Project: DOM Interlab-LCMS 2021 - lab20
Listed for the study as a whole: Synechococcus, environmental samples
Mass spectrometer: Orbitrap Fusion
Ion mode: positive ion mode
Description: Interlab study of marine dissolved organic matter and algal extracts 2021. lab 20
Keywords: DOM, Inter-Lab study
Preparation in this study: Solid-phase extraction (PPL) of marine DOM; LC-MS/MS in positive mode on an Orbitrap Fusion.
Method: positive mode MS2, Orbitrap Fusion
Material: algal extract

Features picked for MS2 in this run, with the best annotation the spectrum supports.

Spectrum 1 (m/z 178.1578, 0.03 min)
Mz 120.080 Int 28 <C8H10N+ (loss of C4H10)>;
Mz 133.100 Int 192 <C10H13+ (loss of C2H7N)>;
Mz 134.095 Int 16 <C9H12N+ (loss of C3H8)>;
Mz 136.111 Int 19 <C9H14N+ (loss of C3H6)>;
Mz 148.111 Int 9 <C10H14N+ (loss of C2H6)>;
Mz 160.111 Int 8;
Mz 162.126 Int 170 <C11H16N+ (loss of CH4)>;
Mz 176.142 Int 100;
Mz 178.157 Int 999 <C12H20N+ (precursor)>
ID: Ion C12H20N+, likely [M+H]+ of C12H19N; structure open. (p = 0.98).
Chance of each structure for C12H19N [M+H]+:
31% 2,6-Diisopropylaniline, CC(C)c1cccc(C(C)C)c1N
69% something else

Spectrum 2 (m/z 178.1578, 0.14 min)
Mz 120.080 Int 26 <C8H10N+ (loss of C4H10)>;
Mz 133.100 Int 190 <C10H13+ (loss of C2H7N)>;
Mz 134.095 Int 17 <C9H12N+ (loss of C3H8)>;
Mz 136.111 Int 20 <C9H14N+ (loss of C3H6)>;
Mz 148.111 Int 10 <C10H14N+ (loss of C2H6)>;
Mz 160.111 Int 7;
Mz 162.126 Int 165 <C11H16N+ (loss of CH4)>;
Mz 176.142 Int 102;
Mz 178.157 Int 999 <C12H20N+ (precursor)>
ID: Ion C12H20N+, likely [M+H]+ of C12H19N; structure open. Class: Benzene and substituted derivatives. (p = 0.98).
Chance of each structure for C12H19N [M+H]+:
31% 2,6-Diisopropylaniline, CC(C)c1cccc(C(C)C)c1N
69% something else

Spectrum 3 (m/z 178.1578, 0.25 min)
Mz 120.080 Int 30 <C8H10N+ (loss of C4H10)>;
Mz 133.100 Int 193 <C10H13+ (loss of C2H7N)>;
Mz 134.095 Int 13 <C9H12N+ (loss of C3H8)>;
Mz 136.111 Int 22 <C9H14N+ (loss of C3H6)>;
Mz 148.111 Int 8 <C10H14N+ (loss of C2H6)>;
Mz 160.111 Int 6;
Mz 162.126 Int 165 <C11H16N+ (loss of CH4)>;
Mz 176.142 Int 100;
Mz 178.157 Int 999 <C12H20N+ (precursor)>
ID: Ion C12H20N+, likely [M+H]+ of C12H19N; structure open. Class: Benzene and substituted derivatives. (p = 0.98).
Chance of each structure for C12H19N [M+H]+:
31% 2,6-Diisopropylaniline, CC(C)c1cccc(C(C)C)c1N
69% something else

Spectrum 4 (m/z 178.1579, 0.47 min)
Mz 120.080 Int 29 <C8H10N+ (loss of C4H10)>;
Mz 133.100 Int 190 <C10H13+ (loss of C2H7N)>;
Mz 134.095 Int 16 <C9H12N+ (loss of C3H8)>;
Mz 136.111 Int 20 <C9H14N+ (loss of C3H6)>;
Mz 148.111 Int 10 <C10H14N+ (loss of C2H6)>;
Mz 160.111 Int 6;
Mz 162.126 Int 171 <C11H16N+ (loss of CH4)>;
Mz 176.142 Int 97;
Mz 178.157 Int 999 <C12H20N+ (precursor)>
ID: Ion C12H20N+, likely [M+H]+ of C12H19N; structure open. Class: Benzene and substituted derivatives. (p = 0.98).
Chance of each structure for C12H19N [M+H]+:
31% 2,6-Diisopropylaniline, CC(C)c1cccc(C(C)C)c1N
69% something else

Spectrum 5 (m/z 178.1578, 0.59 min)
Mz 120.080 Int 26 <C8H10N+ (loss of C4H10)>;
Mz 133.100 Int 191 <C10H13+ (loss of C2H7N)>;
Mz 134.095 Int 14 <C9H12N+ (loss of C3H8)>;
Mz 136.111 Int 23 <C9H14N+ (loss of C3H6)>;
Mz 148.111 Int 7;
Mz 162.126 Int 159 <C11H16N+ (loss of CH4)>;
Mz 176.142 Int 90;
Mz 178.157 Int 999 <C12H20N+ (precursor)>
ID: Ion C12H20N+, likely [M+H]+ of C12H19N; structure open. (p = 0.98).
Chance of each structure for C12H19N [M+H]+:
31% 2,6-Diisopropylaniline, CC(C)c1cccc(C(C)C)c1N
69% something else

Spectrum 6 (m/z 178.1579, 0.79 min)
Mz 120.080 Int 27 <C8H10N+ (loss of C4H10)>;
Mz 133.100 Int 193 <C10H13+ (loss of C2H7N)>;
Mz 134.095 Int 15 <C9H12N+ (loss of C3H8)>;
Mz 136.111 Int 21 <C9H14N+ (loss of C3H6)>;
Mz 148.111 Int 10 <C10H14N+ (loss of C2H6)>;
Mz 160.111 Int 6;
Mz 162.126 Int 161 <C11H16N+ (loss of CH4)>;
Mz 176.142 Int 95;
Mz 178.157 Int 999 <C12H20N+ (precursor)>
ID: Ion C12H20N+, likely [M+H]+ of C12H19N; structure open. Class: Benzene and substituted derivatives. (p = 0.98).
Chance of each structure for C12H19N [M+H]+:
31% 2,6-Diisopropylaniline, CC(C)c1cccc(C(C)C)c1N
69% something else

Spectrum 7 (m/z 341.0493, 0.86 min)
Mz 120.928 Int 35;
Mz 120.971 Int 39;
Mz 131.836 Int 40;
Mz 149.019 Int 139;
Mz 163.073 Int 49;
Mz 163.991 Int 86;
Mz 181.856 Int 68;
Mz 212.981 Int 153;
Mz 224.895 Int 94;
Mz 230.991 Int 543;
Mz 234.897 Int 90;
Mz 249.002 Int 380 <C6H10NaO7S+ (loss of C3H8O3)>;
Mz 289.876 Int 81;
Mz 341.048 Int 999 <C9H18NaO10S+ (precursor)>
ID: Ion C9H18NaO10S+, likely [M+Na]+ of C9H18O10S; structure open. (p = 0.92).
Chance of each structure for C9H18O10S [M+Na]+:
42% O=S(=O)(O)CC1OC(OCC(O)CO)C(O)C(O)C1O
31% O=S(=O)(O)CC1OC(OC(CO)CO)C(O)C(O)C1O
27% something else

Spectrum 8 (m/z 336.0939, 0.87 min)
Mz 127.038 Int 348 <C6H7O3+>;
Mz 135.115 Int 59;
Mz 145.831 Int 62;
Mz 151.103 Int 57;
Mz 176.227 Int 107;
Mz 190.999 Int 999 <C6H7O5S+>;
Mz 209.010 Int 380 <C6H9O6S+>;
Mz 215.165 Int 111;
Mz 232.783 Int 106;
Mz 265.036 Int 286 <C9H13O7S+ (loss of H9NO3)>;
Mz 290.268 Int 108;
Mz 300.253 Int 100;
Mz 318.300 Int 123;
Mz 318.948 Int 105
ID: Ion C9H22NO10S+, likely [M+NH4]+ of C9H18O10S; structure open. Another ion of the same compound would help confirm this. (p = 0.90)

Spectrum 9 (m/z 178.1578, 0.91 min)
Mz 120.080 Int 27 <C8H10N+ (loss of C4H10)>;
Mz 133.100 Int 181 <C10H13+ (loss of C2H7N)>;
Mz 134.095 Int 16 <C9H12N+ (loss of C3H8)>;
Mz 136.111 Int 25 <C9H14N+ (loss of C3H6)>;
Mz 148.111 Int 7;
Mz 160.111 Int 6;
Mz 162.126 Int 164 <C11H16N+ (loss of CH4)>;
Mz 176.142 Int 90;
Mz 178.157 Int 999 <C12H20N+ (precursor)>
ID: Ion C12H20N+, likely [M+H]+ of C12H19N; structure open. Class: Benzene and substituted derivatives. (p = 0.98).
Chance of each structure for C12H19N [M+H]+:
31% 2,6-Diisopropylaniline, CC(C)c1cccc(C(C)C)c1N
69% something else

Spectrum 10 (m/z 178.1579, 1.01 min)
Mz 120.080 Int 26 <C8H10N+ (loss of C4H10)>;
Mz 133.100 Int 185 <C10H13+ (loss of C2H7N)>;
Mz 134.095 Int 16 <C9H12N+ (loss of C3H8)>;
Mz 136.111 Int 24 <C9H14N+ (loss of C3H6)>;
Mz 148.111 Int 10 <C10H14N+ (loss of C2H6)>;
Mz 160.111 Int 7;
Mz 162.126 Int 162 <C11H16N+ (loss of CH4)>;
Mz 176.142 Int 101;
Mz 178.157 Int 999 <C12H20N+ (precursor)>
ID: Ion C12H20N+, likely [M+H]+ of C12H19N; structure open. Class: Benzene and substituted derivatives. (p = 0.98).
Chance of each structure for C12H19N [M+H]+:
31% 2,6-Diisopropylaniline, CC(C)c1cccc(C(C)C)c1N
69% something else

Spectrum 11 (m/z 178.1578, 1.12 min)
Mz 120.080 Int 28 <C8H10N+ (loss of C4H10)>;
Mz 133.050 Int 12;
Mz 133.100 Int 184 <C10H13+ (loss of C2H7N)>;
Mz 134.095 Int 14 <C9H12N+ (loss of C3H8)>;
Mz 136.111 Int 21 <C9H14N+ (loss of C3H6)>;
Mz 148.111 Int 10 <C10H14N+ (loss of C2H6)>;
Mz 160.111 Int 7;
Mz 162.126 Int 167 <C11H16N+ (loss of CH4)>;
Mz 176.142 Int 95;
Mz 178.157 Int 999 <C12H20N+ (precursor)>
ID: Ion C12H20N+, likely [M+H]+ of C12H19N; structure open. Class: Benzene and substituted derivatives. (p = 0.98).
Chance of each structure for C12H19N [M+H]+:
31% 2,6-Diisopropylaniline, CC(C)c1cccc(C(C)C)c1N
69% something else

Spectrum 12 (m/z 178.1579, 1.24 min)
Mz 120.080 Int 29 <C8H10N+ (loss of C4H10)>;
Mz 133.100 Int 184 <C10H13+ (loss of C2H7N)>;
Mz 134.095 Int 16 <C9H12N+ (loss of C3H8)>;
Mz 136.111 Int 21 <C9H14N+ (loss of C3H6)>;
Mz 148.111 Int 11 <C10H14N+ (loss of C2H6)>;
Mz 151.060 Int 14;
Mz 160.111 Int 6;
Mz 162.126 Int 166 <C11H16N+ (loss of CH4)>;
Mz 176.142 Int 93;
Mz 178.157 Int 999 <C12H20N+ (precursor)>
ID: Ion C12H20N+, likely [M+H]+ of C12H19N; structure open. Class: Benzene and substituted derivatives. (p = 0.98).
Chance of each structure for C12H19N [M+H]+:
31% 2,6-Diisopropylaniline, CC(C)c1cccc(C(C)C)c1N
69% something else

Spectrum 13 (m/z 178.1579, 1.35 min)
Mz 120.080 Int 29 <C8H10N+ (loss of C4H10)>;
Mz 133.100 Int 179 <C10H13+ (loss of C2H7N)>;
Mz 134.095 Int 14 <C9H12N+ (loss of C3H8)>;
Mz 136.111 Int 22 <C9H14N+ (loss of C3H6)>;
Mz 148.111 Int 9 <C10H14N+ (loss of C2H6)>;
Mz 160.111 Int 7;
Mz 162.126 Int 159 <C11H16N+ (loss of CH4)>;
Mz 176.142 Int 99;
Mz 178.157 Int 999 <C12H20N+ (precursor)>
ID: Ion C12H20N+, likely [M+H]+ of C12H19N; structure open. Class: Benzene and substituted derivatives. (p = 0.98).
Chance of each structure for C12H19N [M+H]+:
31% 2,6-Diisopropylaniline, CC(C)c1cccc(C(C)C)c1N
69% something else

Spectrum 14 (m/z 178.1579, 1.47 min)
Mz 120.080 Int 28 <C8H10N+ (loss of C4H10)>;
Mz 133.100 Int 181 <C10H13+ (loss of C2H7N)>;
Mz 134.095 Int 15 <C9H12N+ (loss of C3H8)>;
Mz 136.111 Int 22 <C9H14N+ (loss of C3H6)>;
Mz 137.078 Int 5;
Mz 146.095 Int 5;
Mz 148.111 Int 10 <C10H14N+ (loss of C2H6)>;
Mz 160.111 Int 9;
Mz 162.126 Int 162 <C11H16N+ (loss of CH4)>;
Mz 163.098 Int 9;
Mz 176.142 Int 92;
Mz 178.157 Int 999 <C12H20N+ (precursor)>
ID: Ion C12H20N+, likely [M+H]+ of C12H19N; structure open. Class: Benzene and substituted derivatives. (p = 0.98).
Chance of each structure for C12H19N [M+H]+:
31% 2,6-Diisopropylaniline, CC(C)c1cccc(C(C)C)c1N
69% something else

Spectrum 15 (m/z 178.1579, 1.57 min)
Mz 120.080 Int 29 <C8H10N+ (loss of C4H10)>;
Mz 133.100 Int 194 <C10H13+ (loss of C2H7N)>;
Mz 134.095 Int 17 <C9H12N+ (loss of C3H8)>;
Mz 136.075 Int 5;
Mz 136.111 Int 23 <C9H14N+ (loss of C3H6)>;
Mz 137.078 Int 8;
Mz 148.111 Int 10 <C10H14N+ (loss of C2H6)>;
Mz 160.111 Int 9;
Mz 162.126 Int 177 <C11H16N+ (loss of CH4)>;
Mz 176.142 Int 99;
Mz 178.157 Int 999 <C12H20N+ (precursor)>
ID: Ion C12H20N+, likely [M+H]+ of C12H19N; structure open. Class: Benzene and substituted derivatives. (p = 0.98).
Chance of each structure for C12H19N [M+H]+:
31% 2,6-Diisopropylaniline, CC(C)c1cccc(C(C)C)c1N
69% something else

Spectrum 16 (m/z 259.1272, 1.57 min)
Mz 130.049 Int 53 <C5H8NO3+>;
Mz 130.085 Int 999 <C6H12NO2+>;
Mz 166.944 Int 184;
Mz 184.955 Int 126;
Mz 194.939 Int 351;
Mz 202.965 Int 22;
Mz 207.874 Int 20;
Mz 212.949 Int 178;
Mz 213.121 Int 23;
Mz 217.955 Int 191;
Mz 225.885 Int 24;
Mz 235.965 Int 30;
Mz 242.100 Int 339 <C11H16NO5+ (loss of NH3)>;
Mz 259.127 Int 62 <C11H19N2O5+ (precursor)>
ID: Ion C11H19N2O5+, likely [M+H]+ of C11H18N2O5; structure open. Class: Carboxylic acids and derivatives. (p = 0.96)

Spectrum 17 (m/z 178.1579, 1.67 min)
Mz 120.080 Int 30 <C8H10N+ (loss of C4H10)>;
Mz 132.080 Int 6;
Mz 133.100 Int 185 <C10H13+ (loss of C2H7N)>;
Mz 134.095 Int 25 <C9H12N+ (loss of C3H8)>;
Mz 136.111 Int 24 <C9H14N+ (loss of C3H6)>;
Mz 137.078 Int 6;
Mz 148.111 Int 9 <C10H14N+ (loss of C2H6)>;
Mz 160.111 Int 8;
Mz 162.126 Int 163 <C11H16N+ (loss of CH4)>;
Mz 176.142 Int 95;
Mz 178.157 Int 999 <C12H20N+ (precursor)>
ID: Ion C12H20N+, likely [M+H]+ of C12H19N; structure open. Class: Benzene and substituted derivatives. (p = 0.98).
Chance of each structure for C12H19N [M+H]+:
31% 2,6-Diisopropylaniline, CC(C)c1cccc(C(C)C)c1N
69% something else

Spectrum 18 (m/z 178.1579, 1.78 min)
Mz 120.080 Int 31 <C8H10N+ (loss of C4H10)>;
Mz 133.100 Int 193 <C10H13+ (loss of C2H7N)>;
Mz 134.095 Int 20 <C9H12N+ (loss of C3H8)>;
Mz 136.111 Int 20 <C9H14N+ (loss of C3H6)>;
Mz 137.078 Int 5;
Mz 148.111 Int 10 <C10H14N+ (loss of C2H6)>;
Mz 160.111 Int 16;
Mz 162.126 Int 168 <C11H16N+ (loss of CH4)>;
Mz 176.142 Int 94;
Mz 178.157 Int 999 <C12H20N+ (precursor)>
ID: Ion C12H20N+, likely [M+H]+ of C12H19N; structure open. Class: Benzene and substituted derivatives. (p = 0.98).
Chance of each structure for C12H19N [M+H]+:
31% 2,6-Diisopropylaniline, CC(C)c1cccc(C(C)C)c1N
69% something else

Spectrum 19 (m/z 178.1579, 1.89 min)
Mz 120.080 Int 28 <C8H10N+ (loss of C4H10)>;
Mz 133.100 Int 186 <C10H13+ (loss of C2H7N)>;
Mz 134.095 Int 17 <C9H12N+ (loss of C3H8)>;
Mz 136.074 Int 5;
Mz 136.111 Int 19 <C9H14N+ (loss of C3H6)>;
Mz 137.078 Int 7;
Mz 148.111 Int 10 <C10H14N+ (loss of C2H6)>;
Mz 160.074 Int 8;
Mz 160.111 Int 9;
Mz 162.126 Int 164 <C11H16N+ (loss of CH4)>;
Mz 176.142 Int 98;
Mz 178.157 Int 999 <C12H20N+ (precursor)>
ID: Ion C12H20N+, likely [M+H]+ of C12H19N; structure open. Class: Benzene and substituted derivatives. (p = 0.98).
Chance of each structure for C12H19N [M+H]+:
31% 2,6-Diisopropylaniline, CC(C)c1cccc(C(C)C)c1N
69% something else

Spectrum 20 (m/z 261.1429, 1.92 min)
Mz 144.064 Int 999 <C6H10NO3+>;
Mz 156.100 Int 154 <C8H14NO2+>;
Mz 165.973 Int 204;
Mz 184.095 Int 336 <C9H14NO3+ (loss of C2H7NO2)>;
Mz 197.127 Int 63 <C10H17N2O2+ (loss of CH2O2 + H2O)>;
Mz 198.111 Int 551 <C10H16NO3+ (loss of CH5NO2)>;
Mz 203.021 Int 38;
Mz 217.095 Int 64;
Mz 220.083 Int 38;
Mz 237.906 Int 78;
Mz 237.957 Int 43;
Mz 243.132 Int 87 <C11H19N2O4+ (loss of H2O)>;
Mz 244.116 Int 560 <C11H18NO5+ (loss of NH3)>;
Mz 261.142 Int 493 <C11H21N2O5+ (precursor)>
ID: Ion C11H21N2O5+, likely [M+H]+ of C11H20N2O5; structure open. Class: Carboxylic acids and derivatives. (p = 0.99)

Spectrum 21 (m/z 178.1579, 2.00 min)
Mz 120.080 Int 30 <C8H10N+ (loss of C4H10)>;
Mz 133.100 Int 185 <C10H13+ (loss of C2H7N)>;
Mz 134.095 Int 14 <C9H12N+ (loss of C3H8)>;
Mz 136.111 Int 20 <C9H14N+ (loss of C3H6)>;
Mz 137.078 Int 6;
Mz 147.103 Int 6;
Mz 148.111 Int 10 <C10H14N+ (loss of C2H6)>;
Mz 160.111 Int 14;
Mz 162.126 Int 157 <C11H16N+ (loss of CH4)>;
Mz 176.142 Int 93;
Mz 178.157 Int 999 <C12H20N+ (precursor)>
ID: Ion C12H20N+, likely [M+H]+ of C12H19N; structure open. Class: Benzene and substituted derivatives. (p = 0.98).
Chance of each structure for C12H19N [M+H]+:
31% 2,6-Diisopropylaniline, CC(C)c1cccc(C(C)C)c1N
69% something else

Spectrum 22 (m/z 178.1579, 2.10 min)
Mz 120.080 Int 31 <C8H10N+ (loss of C4H10)>;
Mz 133.100 Int 186 <C10H13+ (loss of C2H7N)>;
Mz 134.095 Int 18 <C9H12N+ (loss of C3H8)>;
Mz 136.111 Int 19 <C9H14N+ (loss of C3H6)>;
Mz 137.078 Int 6;
Mz 148.111 Int 10 <C10H14N+ (loss of C2H6)>;
Mz 160.111 Int 8;
Mz 162.126 Int 168 <C11H16N+ (loss of CH4)>;
Mz 163.098 Int 6;
Mz 176.142 Int 93;
Mz 178.158 Int 999 <C12H20N+ (precursor)>
ID: Ion C12H20N+, likely [M+H]+ of C12H19N; structure open. Class: Benzene and substituted derivatives. (p = 0.98).
Chance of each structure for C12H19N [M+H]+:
31% 2,6-Diisopropylaniline, CC(C)c1cccc(C(C)C)c1N
69% something else

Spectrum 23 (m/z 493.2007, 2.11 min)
Mz 126.054 Int 187 <C6H8NO2+>;
Mz 138.054 Int 875 <C7H8NO2+>;
Mz 144.064 Int 163 <C6H10NO3+>;
Mz 168.064 Int 416 <C8H10NO3+>;
Mz 186.074 Int 451 <C8H12NO4+>;
Mz 204.085 Int 999 <C8H14NO5+>;
Mz 290.120 Int 128 <C12H20NO7+>;
Mz 305.782 Int 65;
Mz 329.316 Int 60;
Mz 334.400 Int 54;
Mz 352.293 Int 54;
Mz 398.415 Int 58;
Mz 400.094 Int 60;
Mz 440.282 Int 55
ID: Ion C20H33N2O12+, likely [M+H]+ of C20H32N2O12; structure open. (p = 0.91)

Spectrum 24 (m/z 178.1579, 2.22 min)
Mz 120.080 Int 28 <C8H10N+ (loss of C4H10)>;
Mz 133.100 Int 189 <C10H13+ (loss of C2H7N)>;
Mz 134.095 Int 16 <C9H12N+ (loss of C3H8)>;
Mz 136.111 Int 19 <C9H14N+ (loss of C3H6)>;
Mz 137.078 Int 6;
Mz 148.111 Int 10 <C10H14N+ (loss of C2H6)>;
Mz 160.111 Int 8;
Mz 162.126 Int 170 <C11H16N+ (loss of CH4)>;
Mz 176.142 Int 94;
Mz 178.157 Int 999 <C12H20N+ (precursor)>
ID: Ion C12H20N+, likely [M+H]+ of C12H19N; structure open. Class: Benzene and substituted derivatives. (p = 0.98).
Chance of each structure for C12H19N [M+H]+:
31% 2,6-Diisopropylaniline, CC(C)c1cccc(C(C)C)c1N
69% something else

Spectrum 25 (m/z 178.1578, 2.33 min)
Mz 120.080 Int 30 <C8H10N+ (loss of C4H10)>;
Mz 132.080 Int 6;
Mz 133.100 Int 197 <C10H13+ (loss of C2H7N)>;
Mz 134.095 Int 16 <C9H12N+ (loss of C3H8)>;
Mz 136.111 Int 24 <C9H14N+ (loss of C3H6)>;
Mz 137.078 Int 7;
Mz 148.111 Int 9 <C10H14N+ (loss of C2H6)>;
Mz 160.074 Int 10;
Mz 160.111 Int 9;
Mz 162.126 Int 168 <C11H16N+ (loss of CH4)>;
Mz 176.142 Int 105;
Mz 178.157 Int 999 <C12H20N+ (precursor)>
ID: Ion C12H20N+, likely [M+H]+ of C12H19N; structure open. (p = 0.98).
Chance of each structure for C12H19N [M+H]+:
31% 2,6-Diisopropylaniline, CC(C)c1cccc(C(C)C)c1N
69% something else

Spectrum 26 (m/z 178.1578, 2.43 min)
Mz 120.080 Int 28 <C8H10N+ (loss of C4H10)>;
Mz 132.080 Int 5;
Mz 133.100 Int 194 <C10H13+ (loss of C2H7N)>;
Mz 134.095 Int 16 <C9H12N+ (loss of C3H8)>;
Mz 136.111 Int 20 <C9H14N+ (loss of C3H6)>;
Mz 137.078 Int 6;
Mz 148.111 Int 10 <C10H14N+ (loss of C2H6)>;
Mz 160.074 Int 24;
Mz 160.111 Int 8;
Mz 162.126 Int 170 <C11H16N+ (loss of CH4)>;
Mz 176.142 Int 96;
Mz 178.157 Int 999 <C12H20N+ (precursor)>
ID: Ion C12H20N+, likely [M+H]+ of C12H19N; structure open. Class: Benzene and substituted derivatives. (p = 0.98).
Chance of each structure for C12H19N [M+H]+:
31% 2,6-Diisopropylaniline, CC(C)c1cccc(C(C)C)c1N
69% something else

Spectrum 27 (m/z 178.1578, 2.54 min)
Mz 120.080 Int 28 <C8H10N+ (loss of C4H10)>;
Mz 133.100 Int 187 <C10H13+ (loss of C2H7N)>;
Mz 134.095 Int 16 <C9H12N+ (loss of C3H8)>;
Mz 136.111 Int 20 <C9H14N+ (loss of C3H6)>;
Mz 137.078 Int 9;
Mz 146.095 Int 5;
Mz 148.111 Int 10 <C10H14N+ (loss of C2H6)>;
Mz 160.111 Int 7;
Mz 162.126 Int 162 <C11H16N+ (loss of CH4)>;
Mz 176.142 Int 91;
Mz 178.157 Int 999 <C12H20N+ (precursor)>
ID: Ion C12H20N+, likely [M+H]+ of C12H19N; structure open. Class: Benzene and substituted derivatives. (p = 0.98).
Chance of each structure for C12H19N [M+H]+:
31% 2,6-Diisopropylaniline, CC(C)c1cccc(C(C)C)c1N
69% something else

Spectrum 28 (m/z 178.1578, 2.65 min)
Mz 120.080 Int 29 <C8H10N+ (loss of C4H10)>;
Mz 133.100 Int 185 <C10H13+ (loss of C2H7N)>;
Mz 134.095 Int 16 <C9H12N+ (loss of C3H8)>;
Mz 136.111 Int 21 <C9H14N+ (loss of C3H6)>;
Mz 137.078 Int 8;
Mz 148.111 Int 9 <C10H14N+ (loss of C2H6)>;
Mz 160.111 Int 6;
Mz 162.126 Int 160 <C11H16N+ (loss of CH4)>;
Mz 176.142 Int 99;
Mz 178.157 Int 999 <C12H20N+ (precursor)>
ID: Ion C12H20N+, likely [M+H]+ of C12H19N; structure open. (p = 0.98).
Chance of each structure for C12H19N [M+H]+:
31% 2,6-Diisopropylaniline, CC(C)c1cccc(C(C)C)c1N
69% something else

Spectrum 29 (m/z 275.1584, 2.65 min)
Mz 132.101 Int 999 <C6H14NO2+>;
Mz 144.064 Int 608 <C6H10NO3+>;
Mz 170.116 Int 92 <C9H16NO2+>;
Mz 198.111 Int 210 <C10H16NO3+ (loss of C2H7NO2)>;
Mz 211.142 Int 22;
Mz 212.126 Int 195 <C11H18NO3+ (loss of CH5NO2)>;
Mz 257.147 Int 43 <C12H21N2O4+ (loss of H2O)>;
Mz 258.131 Int 370 <C12H20NO5+ (loss of NH3)>;
Mz 275.158 Int 362 <C12H23N2O5+ (precursor)>
ID: Ion C12H23N2O5+, likely [M+H]+ of C12H22N2O5; structure open. (p = 1.00)

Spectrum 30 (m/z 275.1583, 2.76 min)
Mz 132.101 Int 999 <C6H14NO2+>;
Mz 144.064 Int 392 <C6H10NO3+>;
Mz 156.064 Int 36;
Mz 170.116 Int 70 <C9H16NO2+>;
Mz 183.100 Int 35;
Mz 198.111 Int 267 <C10H16NO3+ (loss of C2H7NO2)>;
Mz 212.126 Int 85 <C11H18NO3+ (loss of CH5NO2)>;
Mz 257.147 Int 27;
Mz 258.131 Int 332 <C12H20NO5+ (loss of NH3)>;
Mz 275.158 Int 233 <C12H23N2O5+ (precursor)>
ID: Ion C12H23N2O5+, likely [M+H]+ of C12H22N2O5; structure open. Class: Carboxylic acids and derivatives. (p = 1.00)
